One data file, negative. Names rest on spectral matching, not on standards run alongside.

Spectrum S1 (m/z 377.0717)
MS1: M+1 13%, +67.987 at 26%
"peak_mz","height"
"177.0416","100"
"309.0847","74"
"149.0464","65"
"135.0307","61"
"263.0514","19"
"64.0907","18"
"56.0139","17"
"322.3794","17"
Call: Likely formula C12H14N4O6 ([M-H+HCOONa]-, ion C13H14N4NaO8-). This ion alone may not settle the call. Estimated probability 0.93. It comes off at 314 s. Energy setting: 35.
Peaks:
- 56.0139 = C2H2NO-
- 149.0464 = C6H5N4O-
- 177.0416 = C7H5N4O2-
- 263.0514 = C8H11N2O8-
- 309.0847 = C12H13N4O6-

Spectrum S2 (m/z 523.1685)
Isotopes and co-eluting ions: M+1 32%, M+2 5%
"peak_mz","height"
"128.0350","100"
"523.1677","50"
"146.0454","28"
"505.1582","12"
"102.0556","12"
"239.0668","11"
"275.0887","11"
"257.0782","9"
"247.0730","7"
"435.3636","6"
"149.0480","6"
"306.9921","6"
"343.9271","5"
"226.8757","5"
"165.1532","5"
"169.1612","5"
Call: Likely formula C22H28N4O11 ([M-H]-, ion C22H27N4O11-). Estimated probability 0.90. It comes off at 282 s. Energy setting: 35.
Possible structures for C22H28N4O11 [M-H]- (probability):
- Nc1ccc(C(=O)NC(CCC(=O)NC(CCC(=O)NC(CCC(=O)O)C(=O)O)C(=O)O)C(=O)O)cc1 (49%)
- Nc1ccc(C(=O)NC(CCC(=O)O)C(=O)NC(CCC(=O)O)C(=O)NC(CCC(=O)O)C(=O)O)cc1 (3%)
- something else (48%)
Peaks:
- 102.0556 = C4H8NO2-
- 128.0350 = C5H6NO3-
- 146.0454 = C5H8NO4-
- 239.0668 = C10H11N2O5-
- 247.0730 = C12H11N2O4-
- 257.0782 = C10H13N2O6-
- 275.0887 = C10H15N2O7-
- 505.1582 = C22H25N4O10-
- 523.1677 = C22H27N4O11- precursor

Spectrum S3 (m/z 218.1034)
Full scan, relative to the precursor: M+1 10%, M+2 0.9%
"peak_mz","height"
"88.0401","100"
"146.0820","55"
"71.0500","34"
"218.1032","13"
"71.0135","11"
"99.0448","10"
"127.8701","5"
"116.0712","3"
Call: pantothenic acid, C9H17NO5, [M-H]-, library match (level 2). SMILES CC(C)(CO)C(O)C(=O)NCCC(=O)O. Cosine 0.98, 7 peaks. It comes off at 295 s. Energy setting: 35.
Peaks:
- 71.0135 = C3H3O2-
- 71.0500 = C4H7O-
- 88.0401 = C3H6NO2-
- 99.0448 = C5H7O2-
- 116.0712 = C5H10NO2-
- 146.0820 = C6H12NO3-
- 218.1032 = C9H16NO5- precursor

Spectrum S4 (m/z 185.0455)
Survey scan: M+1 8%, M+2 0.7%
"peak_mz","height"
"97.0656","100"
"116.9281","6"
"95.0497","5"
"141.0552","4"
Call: Likely formula C8H10O5 ([M-H]-, ion C8H9O5-). Estimated probability 0.97. It comes off at 298 s. Energy setting: 35.
Possible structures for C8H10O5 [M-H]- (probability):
- 3-(2-hydroxy-4-methyl-5-oxo-2H-furan-3-yl)propanoic acid, CC1=C(CCC(=O)O)C(O)OC1=O (10%)
- something else (90%)
Peaks:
- 95.0497 = C6H7O-
- 97.0656 = C6H9O-
- 141.0552 = C7H9O3-

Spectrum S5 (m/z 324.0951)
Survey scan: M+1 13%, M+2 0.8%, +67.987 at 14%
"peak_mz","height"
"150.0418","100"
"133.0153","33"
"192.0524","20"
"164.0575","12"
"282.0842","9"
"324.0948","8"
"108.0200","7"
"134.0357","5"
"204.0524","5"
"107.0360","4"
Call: Composition C12H14N5O6-; not identified further. Likely class: Purine nucleosides. Estimated probability 1.00. It comes off at 308 s. Energy setting: 35.
Peaks:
- 108.0200 = C4H2N3O-
- 134.0357 = C6H4N3O-
- 150.0418 = C5H4N5O-
- 164.0575 = C6H6N5O-
- 192.0524 = C7H6N5O2-
- 204.0524 = C8H6N5O2-
- 282.0842 = C10H12N5O5-
- 324.0948 = C12H14N5O6- precursor

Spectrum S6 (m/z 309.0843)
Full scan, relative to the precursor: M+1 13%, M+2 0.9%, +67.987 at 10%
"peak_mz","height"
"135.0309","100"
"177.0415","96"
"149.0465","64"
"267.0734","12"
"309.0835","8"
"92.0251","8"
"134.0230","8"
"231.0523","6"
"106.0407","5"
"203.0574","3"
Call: Likely formula C12H14N4O6 ([M-H]-, ion C12H13N4O6-). Estimated probability 1.00. It comes off at 312 s. Energy setting: 35.
Possible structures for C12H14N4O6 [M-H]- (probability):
- CC(=O)OCC1OC(n2cnc3c(=O)[nH]cnc32)C(O)C1O (22%)
- something else (78%)
Peaks:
- 92.0251 = C4H2N3-
- 106.0407 = C5H4N3-
- 135.0309 = C5H3N4O-
- 149.0465 = C6H5N4O-
- 177.0415 = C7H5N4O2-
- 231.0523 = C10H7N4O3-
- 267.0734 = C10H11N4O5-
- 309.0835 = C12H13N4O6- precursor

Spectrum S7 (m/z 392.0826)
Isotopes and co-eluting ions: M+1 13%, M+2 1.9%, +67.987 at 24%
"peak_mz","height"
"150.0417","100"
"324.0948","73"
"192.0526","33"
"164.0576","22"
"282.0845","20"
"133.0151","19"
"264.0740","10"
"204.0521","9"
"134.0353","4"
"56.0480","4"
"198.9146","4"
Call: Composition C13H15N5NaO8-; not identified further. This ion alone may not settle the call. Estimated probability 0.98. It comes off at 310 s. Energy setting: 35.
Peaks:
- 134.0353 = C6H4N3O-
- 150.0417 = C5H4N5O-
- 164.0576 = C6H6N5O-
- 192.0526 = C7H6N5O2-
- 264.0740 = C10H10N5O4-
- 282.0845 = C10H12N5O5-
- 324.0948 = C12H14N5O6-

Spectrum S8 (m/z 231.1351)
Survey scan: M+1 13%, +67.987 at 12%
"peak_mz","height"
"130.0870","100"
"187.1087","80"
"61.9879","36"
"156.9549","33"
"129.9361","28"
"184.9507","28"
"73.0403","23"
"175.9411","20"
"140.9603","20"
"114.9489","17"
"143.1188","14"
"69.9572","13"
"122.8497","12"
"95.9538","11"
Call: Composition C10H19N2O4-; not identified further. Likely class: Carboxylic acids and derivatives. Estimated probability 1.00. It comes off at 298 s. Energy setting: 35.
Peaks:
- 73.0403 = C2H5N2O-
- 130.0870 = C6H12NO2-
- 143.1188 = C7H15N2O-
- 187.1087 = C8H15N2O3-

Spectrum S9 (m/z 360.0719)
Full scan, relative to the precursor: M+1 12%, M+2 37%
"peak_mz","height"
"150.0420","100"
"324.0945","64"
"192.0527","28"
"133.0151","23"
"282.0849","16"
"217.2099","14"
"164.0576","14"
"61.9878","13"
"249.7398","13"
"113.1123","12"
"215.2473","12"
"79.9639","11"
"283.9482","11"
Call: Composition C12H15ClN5O6-; not identified further. Likely class: Purine nucleosides. Estimated probability 0.99. It comes off at 310 s. Energy setting: 35.
Peaks:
- 150.0420 = C5H4N5O-
- 164.0576 = C6H6N5O-
- 192.0527 = C7H6N5O2-
- 282.0849 = C10H12N5O5-
- 324.0945 = C12H14N5O6-

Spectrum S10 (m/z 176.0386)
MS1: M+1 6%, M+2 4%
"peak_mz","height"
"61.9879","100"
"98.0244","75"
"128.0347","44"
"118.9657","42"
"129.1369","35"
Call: Composition C6H10NO3S-; not identified further. Estimated probability 0.92. It comes off at 309 s. Energy setting: 35.
Peaks:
- 98.0244 = C4H4NO2-
- 128.0347 = C5H6NO3-

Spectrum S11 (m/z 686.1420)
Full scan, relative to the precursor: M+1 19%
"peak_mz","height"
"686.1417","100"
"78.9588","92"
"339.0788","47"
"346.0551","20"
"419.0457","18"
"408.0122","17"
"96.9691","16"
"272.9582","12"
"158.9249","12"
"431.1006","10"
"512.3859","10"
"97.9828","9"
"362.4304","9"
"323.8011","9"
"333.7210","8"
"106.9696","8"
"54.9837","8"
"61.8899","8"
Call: C21H35N7O13P2S, [M-H]-: 3'-Dephosphocoenzyme A or an isomer (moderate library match). n1(C2OC(COP(=O)(O)OP(=O)(O)OCC(C)(C)C(O)C(=O)NCCC(=O)NCCS)C(O)C2O)cnc2c(N)ncnc21. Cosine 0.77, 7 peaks. It comes off at 291 s. Energy setting: 35.
Peaks:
- 78.9588 = O3P-
- 96.9691 = H2O4P-
- 686.1417 = C21H34N7O13P2S- precursor

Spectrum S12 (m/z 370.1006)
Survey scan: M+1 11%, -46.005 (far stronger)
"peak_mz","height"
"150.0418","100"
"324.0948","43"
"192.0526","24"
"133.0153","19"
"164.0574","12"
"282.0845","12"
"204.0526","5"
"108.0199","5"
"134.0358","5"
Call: Composition C13H16N5O8-; not identified further. Estimated probability 1.00. It comes off at 311 s. Energy setting: 35.
Peaks:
- 108.0199 = C4H2N3O-
- 134.0358 = C6H4N3O-
- 150.0418 = C5H4N5O-
- 164.0574 = C6H6N5O-
- 192.0526 = C7H6N5O2-
- 204.0526 = C8H6N5O2-
- 282.0845 = C10H12N5O5-
- 324.0948 = C12H14N5O6-

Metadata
Organism or sample type: Vibrio cholerae
Instrument: Thermo Fusion Orbitrap
Method: rp neg
Material: bacterial cells
Strain: N16961 background
Run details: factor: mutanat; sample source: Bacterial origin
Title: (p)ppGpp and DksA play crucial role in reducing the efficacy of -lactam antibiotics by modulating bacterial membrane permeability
